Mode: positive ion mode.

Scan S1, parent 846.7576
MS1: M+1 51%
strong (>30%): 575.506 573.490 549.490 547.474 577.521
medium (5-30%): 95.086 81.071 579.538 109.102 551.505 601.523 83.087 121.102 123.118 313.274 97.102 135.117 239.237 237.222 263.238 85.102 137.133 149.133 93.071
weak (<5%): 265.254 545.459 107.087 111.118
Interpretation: Lipid: TG 50:3 (C53H96O6, [M+NH4]+). Only the total of carbons and double bonds is known. tR 1003 s. CE 25.
Peaks: 81.071 C6H9+; 83.087 C6H11+; 85.102 C6H13+; 93.071 C7H9+; 95.086 C7H11+; 97.102 C7H13+; 107.087 C8H11+; 109.102 C8H13+; 111.118 C8H15+; 121.102 C9H13+; 123.118 C9H15+; 135.117 C10H15+; 137.133 C10H17+; 149.133 C11H17+; 237.222 C16H29O+; 265.254 C18H33O+; 545.459 C35H61O4+; 549.490 C35H65O4+; 573.490 C37H65O4+; 579.538 C37H71O4+; 601.523 C39H69O4+

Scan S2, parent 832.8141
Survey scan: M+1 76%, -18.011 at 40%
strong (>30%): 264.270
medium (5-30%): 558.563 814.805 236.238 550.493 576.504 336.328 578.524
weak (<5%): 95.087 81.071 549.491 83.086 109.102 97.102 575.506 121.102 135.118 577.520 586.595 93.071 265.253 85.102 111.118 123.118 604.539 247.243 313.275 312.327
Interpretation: No annotation. tR 1004 s. CE 25.

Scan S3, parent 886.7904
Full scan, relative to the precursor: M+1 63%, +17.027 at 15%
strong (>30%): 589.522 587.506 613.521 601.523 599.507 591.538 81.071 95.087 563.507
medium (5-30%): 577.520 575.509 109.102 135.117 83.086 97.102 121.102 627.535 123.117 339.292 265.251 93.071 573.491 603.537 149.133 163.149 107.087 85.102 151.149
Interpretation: [M+NH4]+ of TG 53:4, C56H100O6 (rule-based lipid annotation). Only the total of carbons and double bonds is known. tR 1004 s. CE 25.
Peaks: 81.071 C6H9+; 83.086 C6H11+; 85.102 C6H13+; 93.071 C7H9+; 95.087 C7H11+; 97.102 C7H13+; 107.087 C8H11+; 109.102 C8H13+; 121.102 C9H13+; 123.117 C9H15+; 135.117 C10H15+; 149.133 C11H17+; 151.149 C11H19+; 163.149 C12H19+; 339.292 C21H39O3+; 563.507 C36H67O4+; 573.491 C37H65O4+; 575.509 C37H67O4+; 587.506 C38H67O4+; 589.522 C38H69O4+; 591.538 C38H71O4+; 599.507 C39H67O4+; 601.523 C39H69O4+

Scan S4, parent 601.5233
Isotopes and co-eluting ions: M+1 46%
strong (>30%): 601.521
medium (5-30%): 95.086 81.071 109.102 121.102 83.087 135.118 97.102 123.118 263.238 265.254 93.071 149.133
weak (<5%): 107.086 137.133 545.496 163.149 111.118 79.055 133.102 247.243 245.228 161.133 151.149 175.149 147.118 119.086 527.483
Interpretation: Likely formula C39H70O5 ([M+H-H2O]+, ion C39H69O4+). Likely class: Glycerolipids. tR 1005 s. CE 25.
Peaks: 79.055 C6H7+; 81.071 C6H9+; 83.087 C6H11+; 93.071 C7H9+; 95.086 C7H11+; 97.102 C7H13+; 107.086 C8H11+; 109.102 C8H13+; 111.118 C8H15+; 119.086 C9H11+; 121.102 C9H13+; 123.118 C9H15+; 133.102 C10H13+; 135.118 C10H15+; 137.133 C10H17+; 147.118 C11H15+; 149.133 C11H17+; 151.149 C11H19+; 161.133 C12H17+; 163.149 C12H19+; 175.149 C13H19+; 245.228 C18H29+; 247.243 C18H31+; 545.496 C36H65O3+ (loss of C3H4O); 601.521 C39H69O4+ (precursor)

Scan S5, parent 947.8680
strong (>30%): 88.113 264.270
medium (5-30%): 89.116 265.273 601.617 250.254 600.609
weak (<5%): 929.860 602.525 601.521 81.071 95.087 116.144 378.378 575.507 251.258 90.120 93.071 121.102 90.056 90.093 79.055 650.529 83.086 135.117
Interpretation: No confident match or formula. tR 1005 s. CE 25.

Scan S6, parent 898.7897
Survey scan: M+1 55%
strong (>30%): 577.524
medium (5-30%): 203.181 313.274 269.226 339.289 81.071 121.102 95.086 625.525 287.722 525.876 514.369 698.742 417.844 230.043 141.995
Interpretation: Ion formula probably C57H104NO6+. tR 1006 s. CE 25.
Peaks: 81.071 C6H9+; 95.086 C7H11+; 121.102 C9H13+; 203.181 C15H23+; 514.369 C32H50O5+•; 577.524 C37H69O4+; 625.525 C41H69O4+

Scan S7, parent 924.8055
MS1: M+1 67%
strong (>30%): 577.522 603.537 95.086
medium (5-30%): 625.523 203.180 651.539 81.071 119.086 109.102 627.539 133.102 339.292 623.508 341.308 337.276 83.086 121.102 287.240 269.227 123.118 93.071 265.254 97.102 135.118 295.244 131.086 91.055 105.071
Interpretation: Lipid: TG 56:6 (C59H102O6, [M+NH4]+). Only the total of carbons and double bonds is known. tR 1006 s. CE 25.
Peaks: 81.071 C6H9+; 83.086 C6H11+; 91.055 C7H7+; 93.071 C7H9+; 95.086 C7H11+; 97.102 C7H13+; 105.071 C8H9+; 109.102 C8H13+; 119.086 C9H11+; 121.102 C9H13+; 123.118 C9H15+; 131.086 C10H11+; 133.102 C10H13+; 135.118 C10H15+; 203.180 C15H23+; 265.254 C18H33O+; 287.240 C20H31O+; 295.244 C22H31+; 337.276 C21H37O3+; 339.292 C21H39O3+; 341.308 C21H41O3+; 577.522 C37H69O4+; 603.537 C39H71O4+; 623.508 C41H67O4+; 625.523 C41H69O4+; 627.539 C41H71O4+; 651.539 C43H71O4+

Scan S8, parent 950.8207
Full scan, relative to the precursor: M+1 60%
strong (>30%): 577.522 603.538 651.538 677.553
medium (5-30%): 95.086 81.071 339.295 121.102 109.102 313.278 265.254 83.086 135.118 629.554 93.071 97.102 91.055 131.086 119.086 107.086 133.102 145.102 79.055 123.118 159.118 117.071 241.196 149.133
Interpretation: Composition C61H108NO6+; not identified further. Likely class: Glycerolipids. tR 1006 s. CE 25.
Peaks: 79.055 C6H7+; 81.071 C6H9+; 83.086 C6H11+; 91.055 C7H7+; 93.071 C7H9+; 95.086 C7H11+; 97.102 C7H13+; 107.086 C8H11+; 109.102 C8H13+; 117.071 C9H9+; 119.086 C9H11+; 121.102 C9H13+; 123.118 C9H15+; 131.086 C10H11+; 133.102 C10H13+; 135.118 C10H15+; 145.102 C11H13+; 149.133 C11H17+; 159.118 C12H15+; 241.196 C18H25+; 313.278 C22H35N+•; 339.295 C24H37N+•; 577.522 C37H69O4+; 603.538 C39H71O4+; 629.554 C41H73O4+; 651.538 C43H71O4+; 677.553 C45H73O4+

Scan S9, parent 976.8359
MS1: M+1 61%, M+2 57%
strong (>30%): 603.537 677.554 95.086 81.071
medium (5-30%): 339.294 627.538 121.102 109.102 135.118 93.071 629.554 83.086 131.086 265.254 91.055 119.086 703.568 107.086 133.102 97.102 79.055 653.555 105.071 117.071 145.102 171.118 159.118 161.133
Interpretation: Composition C63H110NO6+; not identified further. tR 1007 s. CE 25.
Peaks: 79.055 C6H7+; 81.071 C6H9+; 83.086 C6H11+; 91.055 C7H7+; 93.071 C7H9+; 95.086 C7H11+; 97.102 C7H13+; 105.071 C8H9+; 107.086 C8H11+; 109.102 C8H13+; 117.071 C9H9+; 119.086 C9H11+; 121.102 C9H13+; 131.086 C10H11+; 133.102 C10H13+; 135.118 C10H15+; 145.102 C11H13+; 159.118 C12H15+; 161.133 C12H17+; 171.118 C13H15+; 265.254 C18H33O+; 339.294 C24H37N+•; 603.537 C39H71O4+; 627.538 C41H71O4+; 629.554 C41H73O4+; 653.555 C43H73O4+; 677.554 C45H73O4+

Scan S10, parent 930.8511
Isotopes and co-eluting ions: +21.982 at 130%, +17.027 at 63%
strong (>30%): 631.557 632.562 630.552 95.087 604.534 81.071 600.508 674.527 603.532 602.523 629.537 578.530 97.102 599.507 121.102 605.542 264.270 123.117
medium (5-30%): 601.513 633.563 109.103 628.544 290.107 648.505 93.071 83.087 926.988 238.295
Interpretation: Composition C59H112NO6+; not identified further. tR 1008 s. CE 25.
Peaks: 81.071 C6H9+; 83.087 C6H11+; 93.071 C7H9+; 95.087 C7H11+; 97.102 C7H13+; 109.103 C8H13+; 121.102 C9H13+; 123.117 C9H15+; 601.513 C38H67NO4+•; 604.534 C38H70NO4+; 605.542 C38H71NO4+•; 630.552 C40H72NO4+; 631.557 C40H73NO4+•

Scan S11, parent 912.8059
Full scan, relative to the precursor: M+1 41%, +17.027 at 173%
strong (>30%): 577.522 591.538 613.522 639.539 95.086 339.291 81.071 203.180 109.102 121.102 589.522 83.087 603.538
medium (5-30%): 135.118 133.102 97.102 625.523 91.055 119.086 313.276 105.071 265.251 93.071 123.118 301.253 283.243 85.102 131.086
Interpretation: triacylglycerol; TG 55:5; C58H102O6; [M+NH4]+. tR 1010 s. CE 25.
Peaks: 81.071 C6H9+; 83.087 C6H11+; 85.102 C6H13+; 91.055 C7H7+; 93.071 C7H9+; 95.086 C7H11+; 97.102 C7H13+; 105.071 C8H9+; 109.102 C8H13+; 119.086 C9H11+; 121.102 C9H13+; 123.118 C9H15+; 131.086 C10H11+; 133.102 C10H13+; 135.118 C10H15+; 313.276 C19H37O3+; 339.291 C21H39O3+; 577.522 C37H69O4+; 589.522 C38H69O4+; 591.538 C38H71O4+; 603.538 C39H71O4+; 613.522 C40H69O4+; 625.523 C41H69O4+; 639.539 C42H71O4+

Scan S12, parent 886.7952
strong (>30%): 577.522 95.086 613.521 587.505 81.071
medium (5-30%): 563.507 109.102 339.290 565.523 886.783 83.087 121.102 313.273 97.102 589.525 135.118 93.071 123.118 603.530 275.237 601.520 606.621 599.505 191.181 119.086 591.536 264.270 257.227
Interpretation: Likely formula C56H100O6 ([M+NH4]+, ion C56H104NO6+). tR 1010 s. CE 25.
Peaks: 81.071 C6H9+; 83.087 C6H11+; 93.071 C7H9+; 95.086 C7H11+; 97.102 C7H13+; 109.102 C8H13+; 119.086 C9H11+; 121.102 C9H13+; 123.118 C9H15+; 135.118 C10H15+; 191.181 C14H23+; 264.270 C18H34N+; 563.507 C36H67O4+; 565.523 C36H69O4+; 577.522 C37H69O4+; 589.525 C38H69O4+; 603.530 C38H69NO4+•; 606.621 C40H80NO2+

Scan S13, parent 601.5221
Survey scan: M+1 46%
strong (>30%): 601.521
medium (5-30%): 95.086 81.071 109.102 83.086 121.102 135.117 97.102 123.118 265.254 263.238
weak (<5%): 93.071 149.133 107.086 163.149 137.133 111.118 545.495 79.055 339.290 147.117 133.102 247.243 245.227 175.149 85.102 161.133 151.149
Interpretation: Likely formula C39H70O5 ([M+H-H2O]+, ion C39H69O4+). Likely class: Glycerolipids. tR 1011 s. CE 25.
Peaks: 79.055 C6H7+; 81.071 C6H9+; 83.086 C6H11+; 85.102 C6H13+; 93.071 C7H9+; 95.086 C7H11+; 97.102 C7H13+; 107.086 C8H11+; 109.102 C8H13+; 111.118 C8H15+; 121.102 C9H13+; 123.118 C9H15+; 133.102 C10H13+; 135.117 C10H15+; 137.133 C10H17+; 147.117 C11H15+; 149.133 C11H17+; 151.149 C11H19+; 161.133 C12H17+; 163.149 C12H19+; 175.149 C13H19+; 247.243 C18H31+; 545.495 C36H65O3+ (loss of C3H4O); 601.521 C39H69O4+ (precursor)

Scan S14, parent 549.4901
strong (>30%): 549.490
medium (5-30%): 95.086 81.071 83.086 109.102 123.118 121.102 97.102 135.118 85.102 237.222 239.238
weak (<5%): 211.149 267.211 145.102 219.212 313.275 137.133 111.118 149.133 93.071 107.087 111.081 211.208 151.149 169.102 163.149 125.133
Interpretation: Likely formula C35H66O5 ([M+H-H2O]+, ion C35H65O4+). tR 1011 s. CE 25.
Peaks: 81.071 C6H9+; 83.086 C6H11+; 85.102 C6H13+; 93.071 C7H9+; 95.086 C7H11+; 97.102 C7H13+; 107.087 C8H11+; 109.102 C8H13+; 111.081 C7H11O+; 111.118 C8H15+; 121.102 C9H13+; 123.118 C9H15+; 125.133 C9H17+; 135.118 C10H15+; 137.133 C10H17+; 145.102 C11H13+; 149.133 C11H17+; 151.149 C11H19+; 163.149 C12H19+; 169.102 C13H13+; 211.208 C14H27O+; 219.212 C16H27+; 239.238 C16H31O+; 549.490 C35H65O4+ (precursor)

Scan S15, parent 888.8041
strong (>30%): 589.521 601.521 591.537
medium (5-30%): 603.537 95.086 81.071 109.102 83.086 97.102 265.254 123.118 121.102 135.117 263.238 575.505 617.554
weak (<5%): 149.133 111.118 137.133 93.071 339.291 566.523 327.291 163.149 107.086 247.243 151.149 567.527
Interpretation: triacylglycerol; TG 53:3; C56H102O6; [M+NH4]+. tR 1012 s. CE 25.
Peaks: 81.071 C6H9+; 83.086 C6H11+; 95.086 C7H11+; 97.102 C7H13+; 109.102 C8H13+; 111.118 C8H15+; 121.102 C9H13+; 123.118 C9H15+; 135.117 C10H15+; 137.133 C10H17+; 149.133 C11H17+; 617.554 C40H73O4+

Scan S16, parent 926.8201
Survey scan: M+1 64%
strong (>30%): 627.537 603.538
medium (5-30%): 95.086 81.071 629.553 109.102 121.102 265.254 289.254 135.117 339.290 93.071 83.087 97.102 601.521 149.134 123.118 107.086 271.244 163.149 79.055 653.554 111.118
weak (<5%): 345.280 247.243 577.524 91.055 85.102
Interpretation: Lipid: TG 56:5 (C59H104O6, [M+NH4]+). tR 1013 s. CE 25.
Peaks: 79.055 C6H7+; 81.071 C6H9+; 83.087 C6H11+; 93.071 C7H9+; 95.086 C7H11+; 97.102 C7H13+; 107.086 C8H11+; 109.102 C8H13+; 111.118 C8H15+; 121.102 C9H13+; 123.118 C9H15+; 135.117 C10H15+; 149.134 C11H17+; 163.149 C12H19+; 271.244 C20H31+; 577.524 C37H69O4+; 603.538 C39H71O4+; 627.537 C41H71O4+; 653.554 C43H73O4+

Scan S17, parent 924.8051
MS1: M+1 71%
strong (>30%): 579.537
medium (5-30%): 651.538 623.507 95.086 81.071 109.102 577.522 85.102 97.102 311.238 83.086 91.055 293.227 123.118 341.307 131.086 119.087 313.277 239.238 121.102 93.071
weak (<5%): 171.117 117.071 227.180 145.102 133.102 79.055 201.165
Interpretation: [M+NH4]+ of TG 56:6, C59H102O6 (rule-based lipid annotation). tR 1013 s. CE 25.
Peaks: 79.055 C6H7+; 81.071 C6H9+; 83.086 C6H11+; 85.102 C6H13+; 91.055 C7H7+; 93.071 C7H9+; 95.086 C7H11+; 97.102 C7H13+; 109.102 C8H13+; 117.071 C9H9+; 119.087 C9H11+; 121.102 C9H13+; 123.118 C9H15+; 131.086 C10H11+; 133.102 C10H13+; 145.102 C11H13+; 201.165 C15H21+; 313.277 C19H37O3+; 341.307 C21H41O3+; 577.522 C37H69O4+; 579.537 C37H71O4+; 623.507 C41H67O4+; 651.538 C43H71O4+

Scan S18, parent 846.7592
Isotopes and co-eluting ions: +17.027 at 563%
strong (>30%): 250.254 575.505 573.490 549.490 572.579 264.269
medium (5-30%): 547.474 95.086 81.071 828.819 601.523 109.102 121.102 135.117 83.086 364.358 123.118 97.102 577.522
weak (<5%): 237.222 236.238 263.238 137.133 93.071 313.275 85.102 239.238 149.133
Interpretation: Level 3: TG 50:3 | C53H96O6 | [M+NH4]+. tR 1013 s. CE 25.
Peaks: 81.071 C6H9+; 83.086 C6H11+; 95.086 C7H11+; 97.102 C7H13+; 109.102 C8H13+; 121.102 C9H13+; 123.118 C9H15+; 135.117 C10H15+; 577.522 C37H69O4+; 601.523 C39H69O4+

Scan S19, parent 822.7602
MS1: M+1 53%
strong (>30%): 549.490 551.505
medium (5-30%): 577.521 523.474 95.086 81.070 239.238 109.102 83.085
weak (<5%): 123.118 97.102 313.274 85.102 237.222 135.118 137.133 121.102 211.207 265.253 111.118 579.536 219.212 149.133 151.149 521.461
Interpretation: [M+NH4]+ of TG 48:1, C51H96O6 (rule-based lipid annotation). tR 1014 s. CE 25.
Peaks: 81.070 C6H9+; 83.085 C6H11+; 95.086 C7H11+; 109.102 C8H13+; 123.118 C9H15+

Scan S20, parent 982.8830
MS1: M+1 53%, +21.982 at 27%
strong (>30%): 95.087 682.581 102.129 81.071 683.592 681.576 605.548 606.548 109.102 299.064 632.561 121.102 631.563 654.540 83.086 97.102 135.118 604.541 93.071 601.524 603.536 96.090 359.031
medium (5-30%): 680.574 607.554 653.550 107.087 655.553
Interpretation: Composition C63H116NO6+; not identified further. tR 1016 s. CE 25.
Peaks: 81.071 C6H9+; 83.086 C6H11+; 93.071 C7H9+; 95.087 C7H11+; 97.102 C7H13+; 107.087 C8H11+; 109.102 C8H13+; 121.102 C9H13+; 135.118 C10H15+; 601.524 C39H69O4+; 681.576 C44H75NO4+•; 682.581 C44H76NO4+; 683.592 C44H77NO4+•

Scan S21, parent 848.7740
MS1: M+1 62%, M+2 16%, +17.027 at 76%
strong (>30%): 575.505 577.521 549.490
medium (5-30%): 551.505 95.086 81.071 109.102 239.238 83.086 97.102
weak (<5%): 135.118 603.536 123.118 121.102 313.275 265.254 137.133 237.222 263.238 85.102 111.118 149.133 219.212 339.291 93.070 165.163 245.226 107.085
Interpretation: [M+NH4]+ of TG 50:2, C53H98O6 (rule-based lipid annotation). tR 1017 s. CE 25.
Peaks: 81.071 C6H9+; 83.086 C6H11+; 95.086 C7H11+; 97.102 C7H13+; 109.102 C8H13+; 121.102 C9H13+; 123.118 C9H15+; 135.118 C10H15+; 239.238 C16H31O+; 265.254 C18H33O+

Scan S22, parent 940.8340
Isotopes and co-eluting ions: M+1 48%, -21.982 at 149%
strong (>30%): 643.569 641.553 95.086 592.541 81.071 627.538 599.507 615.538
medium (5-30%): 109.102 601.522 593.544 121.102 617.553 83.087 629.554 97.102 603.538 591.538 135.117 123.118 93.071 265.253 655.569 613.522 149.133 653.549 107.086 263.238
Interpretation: Composition C60H110NO6+; not identified further. tR 1017 s. CE 25.
Peaks: 81.071 C6H9+; 83.087 C6H11+; 93.071 C7H9+; 95.086 C7H11+; 97.102 C7H13+; 107.086 C8H11+; 109.102 C8H13+; 121.102 C9H13+; 123.118 C9H15+; 135.117 C10H15+; 149.133 C11H17+; 591.538 C38H71O4+; 599.507 C39H67O4+; 601.522 C39H69O4+; 603.538 C39H71O4+; 613.522 C40H69O4+; 615.538 C40H71O4+; 617.553 C40H73O4+; 627.538 C41H71O4+; 629.554 C41H73O4+; 643.569 C42H75O4+; 655.569 C43H75O4+

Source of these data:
Instrument: Thermo Q Exactive Plus Orbitrap
Run type: pooled QC
Method: positive mode, reversed phase C18
Run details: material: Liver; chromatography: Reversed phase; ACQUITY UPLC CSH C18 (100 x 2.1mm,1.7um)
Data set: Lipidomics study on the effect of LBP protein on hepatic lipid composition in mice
